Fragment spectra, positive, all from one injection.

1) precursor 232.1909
88.0758(100) C4H10NO+,106.0864(20) C4H12NO2+,171.1381(69) C10H19O2+ (loss of C2H7NO),232.1910(23) precursor
Interpretation: Composition C12H26NO3+; not identified further. Class: Fatty Acyls. Confidence 1.00. It comes off at 412 s.

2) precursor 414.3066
87.0442(5) C4H7O2+,89.0598(100) C4H9O2+,103.0754(9) C5H11O2+,115.1119(27) C7H15O+,133.0860(73),159.1382(14) C9H19O2+,177.1123(36) C8H17O4+,283.1755(32) C12H27O7+,397.2802(15) C19H41O8+ (loss of NH3)
Interpretation: Likely formula C19H40O8 ([M+NH4]+, ion C19H44NO8+). Class: Organooxygen compounds. Confidence 0.99. It comes off at 416 s.
Candidates for C19H40O8 [M+NH4]+, with the chance of each: CCCCOCC(C)OCCOCCOCCOCCOCCOCCO (in silico) 9%; CCCCOCCCOCCOCCOCCOCCOCCOCCO (in silico) 7%; none of these 84%

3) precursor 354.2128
87.0441(11) C4H7O2+,117.0546(6) C5H9O3+,131.0703(68) C6H11O3+,145.0859(100) C7H13O3+,337.2223(4)
Interpretation: Likely formula C15H28O8 ([M+NH4]+, ion C15H32NO8+). Confidence 0.83. It comes off at 405 s.

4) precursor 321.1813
97.0649(15) C6H9O+,108.0444(14) C6H6NO+,122.0601(36) C7H8NO+,136.0758(5) C8H10NO+,138.0915(44) C8H12NO+,140.1071(19) C8H14NO+,150.0551(68) C8H8NO2+,152.0707(11) C8H10NO2+,160.0758(5) C10H10NO+,164.0707(24) C9H10NO2+,
202.1226(5) C13H16NO+,230.1178(11) C14H16NO2+ (loss of C3H9NO2),244.1333(12) C15H18NO2+ (loss of C2H7NO2),272.1284(36) C16H18NO3+ (loss of CH7NO),289.1549(100) C16H21N2O3+ (loss of CH4O),304.1545(11) C17H22NO4+ (loss of NH3),321.1813(16) precursor
Interpretation: Likely formula C17H24N2O4 ([M+H]+, ion C17H25N2O4+). Confidence 0.84. It comes off at 407 s.

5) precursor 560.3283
87.0443(16) C4H7O2+,89.0599(100) C4H9O2+,101.0599(4) C5H9O2+,103.0392(18) C4H7O3+,103.0755(10) C5H11O2+,117.0548(73) C5H9O3+,117.0913(5) C6H13O2+,131.0704(10) C6H11O3+,131.1069(32) C7H15O2+,133.0861(31),
145.0862(11) C7H13O3+,147.1016(5) C7H15O3+,161.0810(9) C7H13O4+,177.1124(38) C8H17O4+,195.1234(4) C8H19O5+,235.1542(9) C11H23O5+,560.3339(8) precursor
Interpretation: Likely formula C24H46O13 ([M+NH4]+, ion C24H50NO13+). Confidence 0.98. It comes off at 410 s.

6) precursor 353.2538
87.0442(5) C4H7O2+,89.0599(100) C4H9O2+,103.0755(12) C5H11O2+,115.1119(30) C7H15O+,133.0861(84),159.1382(9) C9H19O2+,177.1125(8) C8H17O4+,239.1493(18) C10H23O6+
Interpretation: Likely formula C17H36O7 ([M+H]+, ion C17H37O7+). Confidence 0.98. It comes off at 408 s.

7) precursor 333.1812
106.0651(4) C7H8N+,148.0757(41) C9H10NO+,180.1019(100) C10H14NO2+,194.0812(8) C10H12NO3+,208.0969(29) C11H14NO3+,273.1599(13) C16H21N2O2+ (loss of C2H4O2),301.1548(7) C17H21N2O3+ (loss of CH4O)
Interpretation: Likely formula C18H24N2O4 ([M+H]+, ion C18H25N2O4+). Confidence 0.96. It comes off at 408 s.

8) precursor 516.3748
89.0599(4) C4H9O2+,103.0392(4) C4H7O3+,103.0755(100) C5H11O2+,147.1017(13) C7H15O3+,161.1174(12) C8H17O3+
Interpretation: Likely formula C24H50O10 ([M+NH4]+, ion C24H54NO10+). Class: Organooxygen compounds. Confidence 0.97. It comes off at 413 s.

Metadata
Source given for the study: environmental samples
Mass spectrometer: Q Exactive
Preparation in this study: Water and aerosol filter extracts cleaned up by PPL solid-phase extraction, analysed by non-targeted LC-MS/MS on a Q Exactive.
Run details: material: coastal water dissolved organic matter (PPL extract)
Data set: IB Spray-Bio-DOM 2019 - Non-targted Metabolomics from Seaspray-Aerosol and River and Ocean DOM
